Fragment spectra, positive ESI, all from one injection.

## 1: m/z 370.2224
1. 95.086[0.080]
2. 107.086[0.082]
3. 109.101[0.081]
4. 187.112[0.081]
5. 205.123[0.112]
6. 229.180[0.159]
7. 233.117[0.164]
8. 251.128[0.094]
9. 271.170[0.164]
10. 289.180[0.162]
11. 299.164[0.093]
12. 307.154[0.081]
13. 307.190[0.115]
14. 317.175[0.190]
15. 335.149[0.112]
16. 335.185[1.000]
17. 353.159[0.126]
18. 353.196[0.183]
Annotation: Fragments: 335.185 C19H27O5+, 317.175 C19H25O4+. C19H32NO6+; most likely C19H28O6 as [M+NH4]+. No structure assigned. (p = 0.92). RT 7.5 min.

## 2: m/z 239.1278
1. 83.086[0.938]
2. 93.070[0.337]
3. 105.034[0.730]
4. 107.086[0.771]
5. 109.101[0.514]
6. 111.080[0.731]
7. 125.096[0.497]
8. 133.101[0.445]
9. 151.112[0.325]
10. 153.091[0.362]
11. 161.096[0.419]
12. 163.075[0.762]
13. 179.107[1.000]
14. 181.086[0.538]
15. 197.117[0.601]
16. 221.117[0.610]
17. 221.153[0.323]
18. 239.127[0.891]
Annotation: C13H19O4+; most likely C13H18O4 as [M+H]+. No structure assigned. Class: Benzene and substituted derivatives. (p = 0.97). RT 7.5 min.

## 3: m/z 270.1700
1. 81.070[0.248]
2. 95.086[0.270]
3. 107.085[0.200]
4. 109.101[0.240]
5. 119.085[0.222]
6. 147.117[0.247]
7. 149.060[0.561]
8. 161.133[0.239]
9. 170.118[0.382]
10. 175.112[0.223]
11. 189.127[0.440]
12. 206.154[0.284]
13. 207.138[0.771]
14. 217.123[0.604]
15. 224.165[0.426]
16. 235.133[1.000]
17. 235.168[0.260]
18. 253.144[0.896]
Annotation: Main product ions: 253.144 C14H21O4+, 235.133 C14H19O3+, 207.138 C13H19O2+. Ion formula C14H24NO4+; adduct and structure open. (p = 1.00). RT 7.6 min.

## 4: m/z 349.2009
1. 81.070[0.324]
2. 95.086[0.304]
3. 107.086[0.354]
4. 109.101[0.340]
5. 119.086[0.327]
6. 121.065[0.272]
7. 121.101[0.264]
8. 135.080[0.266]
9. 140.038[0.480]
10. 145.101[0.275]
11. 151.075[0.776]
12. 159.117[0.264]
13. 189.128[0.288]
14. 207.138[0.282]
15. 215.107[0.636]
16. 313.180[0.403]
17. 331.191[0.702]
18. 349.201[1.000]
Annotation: Fragment formulas: 331.191 C20H27O4+, 313.180 C20H25O3+, 215.107 C14H15O2+, 151.075 C9H11O2+, 109.101 C8H13+, 107.086 C8H11+. Ion formula C20H29O5+; adduct and structure open. (p = 1.00). RT 7.6 min.

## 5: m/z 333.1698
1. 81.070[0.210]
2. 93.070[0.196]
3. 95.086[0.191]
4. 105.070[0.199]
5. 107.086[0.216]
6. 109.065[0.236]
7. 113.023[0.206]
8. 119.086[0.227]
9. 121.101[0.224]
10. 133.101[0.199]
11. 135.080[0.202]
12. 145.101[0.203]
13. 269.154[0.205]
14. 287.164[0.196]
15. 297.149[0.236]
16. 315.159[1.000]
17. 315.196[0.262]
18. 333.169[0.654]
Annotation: Assigned ions: 315.159 C19H23O4+, 297.149 C19H21O3+, 121.101 C9H13+, 119.086 C9H11+, 109.065 C7H9O+, 107.086 C8H11+. Ion formula C19H25O5+; adduct and structure open. (p = 1.00). RT 7.6 min.

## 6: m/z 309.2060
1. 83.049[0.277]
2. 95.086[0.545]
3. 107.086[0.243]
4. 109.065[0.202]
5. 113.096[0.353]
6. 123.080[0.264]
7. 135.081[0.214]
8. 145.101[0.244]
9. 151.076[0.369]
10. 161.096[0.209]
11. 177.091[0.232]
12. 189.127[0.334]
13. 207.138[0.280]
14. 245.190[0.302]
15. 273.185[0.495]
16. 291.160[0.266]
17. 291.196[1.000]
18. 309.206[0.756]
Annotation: Fragments: 291.196 C18H27O3+, 95.086 C7H11+. Ion formula C18H29O4+; adduct and structure open. (p = 0.93). RT 7.6 min.

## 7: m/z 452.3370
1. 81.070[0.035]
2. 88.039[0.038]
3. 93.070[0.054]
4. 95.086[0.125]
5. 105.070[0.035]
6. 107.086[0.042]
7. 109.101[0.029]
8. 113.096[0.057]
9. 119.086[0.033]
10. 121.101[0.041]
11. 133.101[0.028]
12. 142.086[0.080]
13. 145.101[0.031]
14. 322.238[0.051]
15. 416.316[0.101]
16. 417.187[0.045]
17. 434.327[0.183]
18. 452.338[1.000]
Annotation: Main product ions: 434.327 C26H44NO4+, 95.086 C7H11+. Ion formula C26H46NO5+; adduct and structure open. (p = 0.98). RT 7.6 min.

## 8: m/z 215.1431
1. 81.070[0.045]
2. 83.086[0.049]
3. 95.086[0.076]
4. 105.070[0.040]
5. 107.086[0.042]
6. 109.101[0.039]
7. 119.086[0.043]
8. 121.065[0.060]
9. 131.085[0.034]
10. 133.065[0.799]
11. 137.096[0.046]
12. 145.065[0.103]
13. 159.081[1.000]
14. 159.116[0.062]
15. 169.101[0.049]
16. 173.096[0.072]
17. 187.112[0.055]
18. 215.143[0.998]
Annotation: Peaks explained: 159.081 C11H11O+, 133.065 C9H9O+. Ion formula C15H19O+; adduct and structure open. (p = 1.00). RT 7.7 min.

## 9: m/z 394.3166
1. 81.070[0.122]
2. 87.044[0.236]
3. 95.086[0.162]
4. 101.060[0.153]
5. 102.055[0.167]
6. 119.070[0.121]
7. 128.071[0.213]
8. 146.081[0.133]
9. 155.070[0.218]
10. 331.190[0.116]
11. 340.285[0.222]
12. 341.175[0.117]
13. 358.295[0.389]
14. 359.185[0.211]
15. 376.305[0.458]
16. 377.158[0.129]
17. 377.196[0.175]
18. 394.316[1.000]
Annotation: Best ion formula, uncertain: C20H44NO6+. Another ion of the same compound would help confirm this. (p = 0.79). RT 7.7 min.

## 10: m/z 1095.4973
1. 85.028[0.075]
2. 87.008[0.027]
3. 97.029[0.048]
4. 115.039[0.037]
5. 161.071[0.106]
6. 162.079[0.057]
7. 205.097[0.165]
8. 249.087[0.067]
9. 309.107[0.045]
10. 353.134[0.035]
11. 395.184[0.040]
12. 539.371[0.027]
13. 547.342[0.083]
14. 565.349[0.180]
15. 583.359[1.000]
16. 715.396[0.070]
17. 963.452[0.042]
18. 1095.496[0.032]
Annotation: No annotation. RT 7.7 min.

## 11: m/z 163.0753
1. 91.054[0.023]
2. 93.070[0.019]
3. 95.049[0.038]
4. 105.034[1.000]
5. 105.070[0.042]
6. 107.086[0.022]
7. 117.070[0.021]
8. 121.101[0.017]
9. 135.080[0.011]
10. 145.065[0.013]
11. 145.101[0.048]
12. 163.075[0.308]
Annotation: Fragment formulas: 105.070 C8H9+, 105.034 C7H5O+. Ion formula C10H11O2+; adduct and structure open. (p = 1.00). RT 7.7 min.

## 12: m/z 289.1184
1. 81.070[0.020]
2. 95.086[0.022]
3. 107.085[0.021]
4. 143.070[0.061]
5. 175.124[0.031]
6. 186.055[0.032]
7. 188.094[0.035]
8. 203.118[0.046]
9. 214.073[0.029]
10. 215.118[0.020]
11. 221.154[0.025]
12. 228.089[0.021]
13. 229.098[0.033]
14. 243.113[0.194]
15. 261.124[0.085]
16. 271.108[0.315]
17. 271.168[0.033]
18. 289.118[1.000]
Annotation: Assigned ions: 271.108 C15H15N2O3+, 261.124 C14H17N2O3+, 243.113 C14H15N2O2+. C15H17N2O4+; most likely C15H16N2O4 as [M+H]+. No structure assigned. (p = 0.95). RT 7.7 min.

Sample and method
Source given for the study: environmental samples
Instrument: Q Exactive
Study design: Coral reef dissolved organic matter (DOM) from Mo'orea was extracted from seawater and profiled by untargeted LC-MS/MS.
Method: Q Exactive LC-MS/MS, PPL extract
Setting: coral reef, Mo'orea
Material: seawater DOM (PPL extract)
Project: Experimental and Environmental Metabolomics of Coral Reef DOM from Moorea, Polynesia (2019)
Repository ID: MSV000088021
